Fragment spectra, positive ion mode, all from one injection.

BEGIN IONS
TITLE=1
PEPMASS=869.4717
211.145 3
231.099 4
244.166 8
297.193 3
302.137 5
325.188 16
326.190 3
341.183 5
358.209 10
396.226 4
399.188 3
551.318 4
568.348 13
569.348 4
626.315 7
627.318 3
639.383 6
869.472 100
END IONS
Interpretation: Unassigned. RT = 3.2 min

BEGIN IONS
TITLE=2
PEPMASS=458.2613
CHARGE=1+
86.097 6 C5H12N+
129.103 6
136.078 4
141.102 8 C7H13N2O+
156.077 3
157.134 45 C8H17N2O+
158.137 4
169.098 8 C8H13N2O2+
185.129 39 C9H17N2O2+
186.131 5
203.103 100 C8H15N2O4+
204.106 13
256.168 4
274.141 12 C11H20N3O5+
END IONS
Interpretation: C20H36N5O7+; most likely C20H35N5O7 as [M+H]+. No structure assigned. Likely class: Polypeptides. Estimated probability 0.95. RT = 3.0 min.
Ranked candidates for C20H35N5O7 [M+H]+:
CC(C)CC(NC(=O)C(C)N)C(=O)NC(C)C(=O)N1CCCC1C(=O)NC(CO)C(=O)O (in silico) (0.12)
CCC(C)C(NC(=O)C(C)N)C(=O)NC(C)C(=O)N1CCCC1C(=O)NC(CO)C(=O)O (in silico) (0.04)
something else (0.84)

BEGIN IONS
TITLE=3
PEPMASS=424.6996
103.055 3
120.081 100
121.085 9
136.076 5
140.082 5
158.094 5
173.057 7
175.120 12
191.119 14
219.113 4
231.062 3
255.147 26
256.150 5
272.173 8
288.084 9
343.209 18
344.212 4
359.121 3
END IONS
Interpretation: No confident match or formula. RT = 3.1 min

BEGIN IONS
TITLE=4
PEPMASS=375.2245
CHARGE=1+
86.097 17 C5H12N+
128.108 8 C7H14NO+
173.129 100 C8H17N2O2+
174.133 8
175.108 13 C7H15N2O3+
201.124 14 C9H17N2O3+
END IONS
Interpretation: C16H31N4O6+; most likely C16H30N4O6 as [M+H]+. No structure assigned. Estimated probability 0.97. RT = 3.2 min

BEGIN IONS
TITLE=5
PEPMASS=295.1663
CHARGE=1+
84.046 5
84.082 18 C5H10N+
86.097 26 C5H12N+
110.072 26
120.081 100
121.085 7
123.045 7 C7H7O2+
127.088 5 C6H11N2O+
129.103 15
130.087 8 C6H12NO2+
136.076 21 C8H10NO+
156.077 10
165.054 8
166.087 41 C9H12NO2+
167.093 6
177.102 9
223.108 5 C11H15N2O3+
244.167 7
END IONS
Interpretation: Composition C15H23N2O4+; not identified further. Likely class: Carboxylic acids and derivatives. Estimated probability 0.99. RT = 3.2 min

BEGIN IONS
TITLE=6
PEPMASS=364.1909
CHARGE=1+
84.045 13 C4H6NO+
84.081 17 C5H10N+
86.097 66 C5H12N+
104.054 50 C4H10NS+
110.071 35 C5H8N3+
120.082 23
124.112 29 C8H14N+
129.103 25
130.055 10
130.084 12
132.103 14 C6H14NO2+
140.071 13 C7H10NO2+
169.135 100 C9H17N2O+
172.115 13
197.129 11 C10H17N2O2+
201.124 13 C9H17N2O3+
203.104 17 C8H15N2O4+
217.138 49 C10H21N2OS+
END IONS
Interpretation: C15H30N3O5S+; most likely C15H29N3O5S as [M+H]+. No structure assigned. Estimated probability 0.97. RT = 3.0 min

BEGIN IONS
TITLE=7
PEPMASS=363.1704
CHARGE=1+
84.081 4
86.098 6 C5H12N+
102.056 3
104.053 13 C4H10NS+
110.072 7 C5H8N3+
113.071 19 C5H9N2O+
129.103 100
130.107 4
133.032 15 C5H9O2S+
150.059 48 C5H12NO2S+
157.098 14 C7H13N2O2+
159.077 29 C6H11N2O3+
161.075 13 C6H13N2OS+
169.134 8 C9H17N2O+
207.081 18 C7H15N2O3S+
217.139 4
316.134 7 C13H22N3O4S+
345.160 5 C14H25N4O4S+
END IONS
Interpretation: C14H27N4O5S+; most likely C14H26N4O5S as [M+H]+. No structure assigned. Estimated probability 0.96. RT = 3.1 min.
Ranked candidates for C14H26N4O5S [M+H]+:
CSCCC(NC(=O)CNC(=O)C(NC(=O)CN)C(C)C)C(=O)O (in silico) (0.17)
something else (0.83)

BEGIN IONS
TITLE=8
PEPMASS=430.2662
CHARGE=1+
84.045 4
86.097 32 C5H12N+
110.073 4
129.103 5
130.051 45 C5H8NO3+
131.054 3
136.077 4
143.118 29 C7H15N2O+
147.077 100 C5H11N2O3+
148.080 8
157.135 11 C8H17N2O+
171.114 39 C8H15N2O2+
172.116 4
187.110 3
203.103 4
243.135 4 C11H19N2O4+
260.161 27 C11H22N3O4+
261.162 4
END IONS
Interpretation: C19H36N5O6+; most likely C19H35N5O6 as [M+H]+. No structure assigned. Likely class: Polypeptides. Estimated probability 0.97. RT = 3.1 min.
Ranked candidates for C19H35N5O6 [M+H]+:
CC(C)CC(NC(=O)C(NC(=O)C(C)N)C(C)C)C(=O)NC(CCC(N)=O)C(=O)O (in silico) (0.09)
CCC(C)C(NC(=O)C(NC(=O)C(C)N)C(C)C)C(=O)NC(CCC(N)=O)C(=O)O (in silico) (0.03)
something else (0.88)

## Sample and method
Organism or sample type: Kyphosus
Acquired on: maXis
Extract: 50% MeOH/H2O
Gut section: pyloric caeca
Material: gut digesta
Method: polar C18, ESI positive, DDA, maXis HD
Project: Fishgut Samples from Kona June 2019
MassIVE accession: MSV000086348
